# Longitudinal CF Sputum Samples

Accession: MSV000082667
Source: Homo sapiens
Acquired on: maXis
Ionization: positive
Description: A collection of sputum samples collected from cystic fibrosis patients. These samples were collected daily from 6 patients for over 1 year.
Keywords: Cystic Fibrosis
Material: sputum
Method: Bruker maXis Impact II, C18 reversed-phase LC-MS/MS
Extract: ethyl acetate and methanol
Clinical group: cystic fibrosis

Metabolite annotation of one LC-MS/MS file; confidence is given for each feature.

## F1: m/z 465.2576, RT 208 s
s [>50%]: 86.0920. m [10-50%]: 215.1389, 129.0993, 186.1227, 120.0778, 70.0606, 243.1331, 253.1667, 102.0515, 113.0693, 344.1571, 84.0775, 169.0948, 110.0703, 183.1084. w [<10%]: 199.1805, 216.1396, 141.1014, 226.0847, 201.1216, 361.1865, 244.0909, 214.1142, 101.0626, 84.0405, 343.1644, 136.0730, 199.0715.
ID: Unassigned.

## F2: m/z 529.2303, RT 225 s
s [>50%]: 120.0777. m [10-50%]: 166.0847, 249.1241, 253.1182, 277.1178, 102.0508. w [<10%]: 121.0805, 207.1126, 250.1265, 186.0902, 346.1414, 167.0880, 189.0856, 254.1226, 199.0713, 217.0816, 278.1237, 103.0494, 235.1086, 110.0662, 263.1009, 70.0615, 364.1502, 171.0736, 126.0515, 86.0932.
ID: C26H33N4O8+; most likely C26H32N4O8 as [M+H]+. No structure assigned. Likely class: Polypeptides.
Chance of each structure for C26H32N4O8 [M+H]+: NC(Cc1ccccc1)C(=O)NC(CCC(=O)O)C(=O)NC(CO)C(=O)NC(Cc1ccccc1)C(=O)O (in silico): 0.22 | none of these: 0.78
Peak assignments: 166.0847 C7H10N4O+• | 186.0902 C12H12NO+ | 207.1126 C11H15N2O2+ | 249.1241 C13H17N2O3+ | 253.1182 C12H17N2O4+ | 277.1178 C14H17N2O4+

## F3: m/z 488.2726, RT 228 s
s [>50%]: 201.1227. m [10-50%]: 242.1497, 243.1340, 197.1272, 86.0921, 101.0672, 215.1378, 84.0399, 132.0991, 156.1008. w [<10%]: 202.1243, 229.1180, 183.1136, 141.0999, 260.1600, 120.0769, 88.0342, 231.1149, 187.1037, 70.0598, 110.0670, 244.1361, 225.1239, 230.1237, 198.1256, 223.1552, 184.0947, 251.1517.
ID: Ion formula C21H38N5O8+; adduct and structure open.
Peak assignments: 156.1008 C8H14NO2+ | 197.1272 C10H17N2O2+ | 201.1227 C9H17N2O3+ | 215.1378 C10H19N2O3+ | 229.1180 C10H17N2O4+ | 242.1497 C11H20N3O3+ | 243.1340 C11H19N2O4+ | 260.1600 C11H22N3O4+

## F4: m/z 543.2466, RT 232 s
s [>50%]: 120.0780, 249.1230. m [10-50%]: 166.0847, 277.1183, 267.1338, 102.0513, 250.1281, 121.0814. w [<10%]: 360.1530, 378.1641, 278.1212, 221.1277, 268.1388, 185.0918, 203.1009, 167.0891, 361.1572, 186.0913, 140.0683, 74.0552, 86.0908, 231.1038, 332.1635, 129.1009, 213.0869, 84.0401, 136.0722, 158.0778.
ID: C27H35N4O8+; most likely C27H34N4O8 as [M+H]+. No structure assigned.
Chance of each structure for C27H34N4O8 [M+H]+: CC(O)C(NC(=O)C(CCC(=O)O)NC(=O)C(N)Cc1ccccc1)C(=O)NC(Cc1ccccc1)C(=O)O (in silico): 0.16 | none of these: 0.84
Peak assignments: 166.0847 C7H10N4O+• | 185.0918 C8H13N2O3+ | 186.0913 C12H12NO+ | 221.1277 C12H17N2O2+ | 249.1230 C13H17N2O3+ | 267.1338 C13H19N2O4+ | 277.1183 C14H17N2O4+ | 360.1530 C18H22N3O5+ (C9H13NO3 lost) | 378.1641 C18H24N3O6+ (C9H11NO2 lost)

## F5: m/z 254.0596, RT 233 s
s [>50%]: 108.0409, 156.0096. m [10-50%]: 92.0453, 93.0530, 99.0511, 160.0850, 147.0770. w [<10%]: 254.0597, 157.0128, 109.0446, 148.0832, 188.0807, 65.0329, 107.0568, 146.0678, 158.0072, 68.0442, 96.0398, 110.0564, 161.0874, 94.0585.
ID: C10H12N3O3S+; most likely C10H11N3O3S as [M+H]+. No structure assigned. Likely class: Benzene and substituted derivatives.

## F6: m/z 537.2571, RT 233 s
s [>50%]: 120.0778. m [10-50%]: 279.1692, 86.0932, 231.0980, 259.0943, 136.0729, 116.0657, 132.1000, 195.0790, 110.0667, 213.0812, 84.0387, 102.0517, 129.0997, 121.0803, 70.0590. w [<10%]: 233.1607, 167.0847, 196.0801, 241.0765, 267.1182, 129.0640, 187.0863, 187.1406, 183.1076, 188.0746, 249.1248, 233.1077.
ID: Ion formula C25H37N4O9+; adduct and structure open.
Peak assignments: 167.0847 C13H11+ | 183.1076 C4H15N4O4+ | 187.0863 C11H11N2O+ | 231.0980 C9H15N2O5+ | 233.1077 C16H13N2+ | 233.1607 C9H21N4O3+ | 259.0943 C13H13N3O3+• | 267.1182 C9H19N2O7+ | 279.1692 C15H23N2O3+

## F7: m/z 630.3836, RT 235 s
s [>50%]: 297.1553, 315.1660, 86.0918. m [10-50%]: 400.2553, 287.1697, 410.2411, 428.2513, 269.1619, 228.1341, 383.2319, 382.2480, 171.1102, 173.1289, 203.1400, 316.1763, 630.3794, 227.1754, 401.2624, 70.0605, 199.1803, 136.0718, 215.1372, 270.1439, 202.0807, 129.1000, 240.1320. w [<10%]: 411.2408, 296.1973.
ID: C28H52N7O9+; most likely C28H51N7O9 as [M+H]+. No structure assigned.
Peak assignments: 136.0718 C3H10N3O3+ | 173.1289 C8H17N2O2+ | 199.1803 C11H23N2O+ | 227.1754 C12H23N2O2+ | 228.1341 C10H18N3O3+ | 270.1439 C12H20N3O4+ | 296.1973 C15H26N3O3+ | 630.3794 precursor

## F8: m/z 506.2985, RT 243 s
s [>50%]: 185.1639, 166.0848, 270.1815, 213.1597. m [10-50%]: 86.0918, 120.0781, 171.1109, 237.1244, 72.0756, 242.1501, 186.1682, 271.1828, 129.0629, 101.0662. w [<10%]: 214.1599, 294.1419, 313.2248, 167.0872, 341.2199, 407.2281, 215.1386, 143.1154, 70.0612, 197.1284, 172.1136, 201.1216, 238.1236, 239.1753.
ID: C25H40N5O6+; most likely C25H39N5O6 as [M+H]+. No structure assigned. Likely class: Polypeptides.
Peak assignments: 166.0848 C7H10N4O+• | 185.1639 C10H21N2O+ | 213.1597 C11H21N2O2+ | 214.1599 C15H20N+ | 215.1386 C10H19N2O3+ | 237.1244 C12H17N2O3+ | 242.1501 C11H20N3O3+ | 270.1815 C13H24N3O3+ | 294.1419 C9H20N5O6+ | 407.2281 C20H31N4O5+ (C5H9NO lost)
